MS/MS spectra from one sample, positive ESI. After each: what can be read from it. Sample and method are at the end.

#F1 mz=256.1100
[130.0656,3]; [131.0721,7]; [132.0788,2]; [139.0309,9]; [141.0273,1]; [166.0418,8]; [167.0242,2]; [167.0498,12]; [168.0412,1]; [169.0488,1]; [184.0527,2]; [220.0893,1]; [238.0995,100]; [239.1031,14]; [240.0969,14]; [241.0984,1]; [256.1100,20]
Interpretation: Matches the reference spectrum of Radafaxine. Formula C13H18ClNO2, ion [M+H]+, structure CC1NC(C)(C)COC1(O)c1cccc(Cl)c1. The isomer hydroxybupropion (CC(NC(C)(C)CO)C(=O)c1cccc(Cl)c1) fits about as well. Belongs to Oxazinanes. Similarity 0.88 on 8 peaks. RT = 2.5 min.
Peak assignments: 130.0656 C9H8N+ | 139.0309 C8H8Cl+ | 166.0418 C9H9ClN+ (C4H10O2 lost) | 167.0498 C9H10ClN+• | 184.0527 C9H11ClNO+ (C4H8O lost) | 220.0893 C13H15ClN+ (2 H2O lost) | 238.0995 C13H17ClNO+ (H2O lost) | 256.1100 C13H19ClNO2+ (precursor)

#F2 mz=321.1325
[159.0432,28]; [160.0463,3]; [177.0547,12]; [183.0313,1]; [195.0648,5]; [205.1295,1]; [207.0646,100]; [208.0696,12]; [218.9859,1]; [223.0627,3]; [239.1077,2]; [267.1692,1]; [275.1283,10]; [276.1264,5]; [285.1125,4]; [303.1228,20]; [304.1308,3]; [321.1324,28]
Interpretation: Neutral formula C17H20O6 ([M+H]+); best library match mycophenolic acid, SMILES COc1c(C)c2c(c(O)c1CC=C(C)CCC(=O)O)C(=O)OC2. Compound class: Isocoumarans. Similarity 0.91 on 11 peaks. RT = 3.3 min.
Peak assignments: 159.0432 C10H7O2+ | 177.0547 C10H9O3+ | 195.0648 C10H11O4+ from *c1c(O)c2c(c(C)c1OC)COC2=O | 207.0646 C11H11O4+ from *Cc1c(O)c2c(c(C)c1OC)COC2=O | 275.1283 C16H19O4+ (CH2O2 lost) | 285.1125 C17H17O4+ (2 H2O lost) | 303.1228 C17H19O5+ (H2O lost) | 321.1324 C17H21O6+ (precursor)

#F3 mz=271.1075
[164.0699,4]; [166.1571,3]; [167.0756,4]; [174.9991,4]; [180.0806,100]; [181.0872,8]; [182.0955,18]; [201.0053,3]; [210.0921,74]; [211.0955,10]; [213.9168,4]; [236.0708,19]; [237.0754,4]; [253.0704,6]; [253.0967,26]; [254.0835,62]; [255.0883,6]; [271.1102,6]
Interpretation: Composition C15H15N2O3+; not identified further. Another ion of the same compound would help confirm this. Confidence 0.96. RT = 2.7 min.
Peak assignments: 164.0699 C9H10NO2+ | 180.0806 C13H10N+ (C2H5NO3 lost) | 182.0955 C13H12N+ (C2H3NO3 lost) | 236.0708 C15H10NO2+ (H2O + NH3 lost) | 253.0967 C15H13N2O2+ (H2O lost) | 271.1102 C15H15N2O3+ (precursor)

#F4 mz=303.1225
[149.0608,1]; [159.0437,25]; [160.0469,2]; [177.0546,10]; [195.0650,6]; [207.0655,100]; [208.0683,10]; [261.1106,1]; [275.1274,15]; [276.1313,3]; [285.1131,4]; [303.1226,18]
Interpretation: Composition C17H19O5+; not identified further. Class: Isocoumarans. Confidence 1.00. Co-elutes with F2, which gives this ion as a fragment: possibly formed in the source. RT = 3.4 min.
Peak assignments: 159.0437 C10H7O2+ | 177.0546 C10H9O3+ | 195.0650 C10H11O4+ | 207.0655 C11H11O4+ (C6H8O lost) | 275.1274 C16H19O4+ (CO lost) | 303.1226 C17H19O5+ (precursor)

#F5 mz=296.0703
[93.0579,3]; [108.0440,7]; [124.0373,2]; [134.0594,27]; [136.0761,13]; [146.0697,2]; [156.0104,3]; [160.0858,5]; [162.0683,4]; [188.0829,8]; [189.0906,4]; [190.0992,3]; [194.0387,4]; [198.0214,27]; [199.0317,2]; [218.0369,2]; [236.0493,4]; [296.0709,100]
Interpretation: Level 2: Acetyl-sulfamethoxazole | C12H13N3O4S | [M+H]+ | CC(=O)Nc1ccc(S(=O)(=O)Nc2cc(C)on2)cc1. Belongs to Benzenoids / Benzene and substituted derivatives. RT = 3.0 min.
Peak assignments: 108.0440 C6H6NO+ | 134.0594 C8H8NO+ from *c1ccc(NC(C)=O)cc1 | 136.0761 C8H10NO+ from *c1ccc(NC(C)=O)cc1 | 156.0104 C6H6NO2S+ | 160.0858 C9H10N3+ | 194.0387 C8H8N3OS+ | 198.0214 C8H8NO3S+ from *S(=O)(=O)c1ccc(NC(C)=O)cc1 | 236.0493 C10H10N3O2S+ (C2H4O2 lost) | 296.0709 C12H14N3O4S+ (precursor)

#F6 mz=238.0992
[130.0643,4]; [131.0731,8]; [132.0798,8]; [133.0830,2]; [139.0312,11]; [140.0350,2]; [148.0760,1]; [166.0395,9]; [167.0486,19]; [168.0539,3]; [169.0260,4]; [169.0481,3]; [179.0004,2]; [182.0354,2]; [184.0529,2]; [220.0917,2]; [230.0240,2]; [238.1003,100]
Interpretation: Composition C13H17ClNO+; not identified further. Confidence 0.99. RT = 2.4 min.
Possible structures for C13H18ClNO2 [M+H-H2O]+ (probability): Radafaxine, CC1NC(C)(C)COC1(O)c1cccc(Cl)c1 (30%) | hydroxybupropion, CC(NC(C)(C)CO)C(=O)c1cccc(Cl)c1 (26%) | 2-(4-chlorophenyl)-3,5,5-trimethylmorpholin-2-ol, CC1NC(C)(C)COC1(O)c1ccc(Cl)cc1 (4%) | not listed (40%)
Peak assignments: 130.0643 C9H8N+ | 131.0731 C9H9N+• | 132.0798 C9H10N+ | 139.0312 C8H8Cl+ (C5H9NO lost) | 148.0760 C9H10NO+ (C4H7Cl lost) | 167.0486 C9H10ClN+• | 184.0529 C9H11ClNO+ (C4H6 lost) | 238.1003 C13H17ClNO+ (precursor)

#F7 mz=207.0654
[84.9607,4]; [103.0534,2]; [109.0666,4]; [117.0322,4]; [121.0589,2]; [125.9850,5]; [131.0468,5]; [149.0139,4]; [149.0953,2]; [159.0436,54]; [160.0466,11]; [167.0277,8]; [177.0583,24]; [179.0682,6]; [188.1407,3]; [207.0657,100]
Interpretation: Composition C11H11O4+; not identified further. Possibly formed in the source. Confidence 0.96. RT = 3.4 min.
Peak assignments: 103.0534 C8H7+ | 159.0436 C10H7O2+ (CH4O2 lost) | 207.0657 C11H11O4+ (precursor)

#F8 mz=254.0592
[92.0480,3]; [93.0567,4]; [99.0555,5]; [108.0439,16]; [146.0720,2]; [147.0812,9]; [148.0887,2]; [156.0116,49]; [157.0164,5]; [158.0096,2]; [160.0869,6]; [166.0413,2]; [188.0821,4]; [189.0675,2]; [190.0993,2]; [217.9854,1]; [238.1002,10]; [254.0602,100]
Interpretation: Likely formula C10H11N3O3S ([M+H]+, ion C10H12N3O3S+). Class: Benzene and substituted derivatives. Confidence 0.97. RT = 2.6 min.
Peak assignments: 99.0555 C4H7N2O+ | 108.0439 C6H6NO+ | 156.0116 C6H6NO2S+ (C4H6N2O lost) | 160.0869 C9H10N3+ (CH2O3S lost) | 188.0821 C10H10N3O+ (H2O2S lost) | 254.0602 C10H12N3O3S+ (precursor)

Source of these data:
Sample origin: Homo sapiens
Instrument: maXis 4G
Preparation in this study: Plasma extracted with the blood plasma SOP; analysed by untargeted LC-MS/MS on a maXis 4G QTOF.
Material: blood plasma
Clinical group: liver cirrhosis
Project: Nobel twin study blood plasma
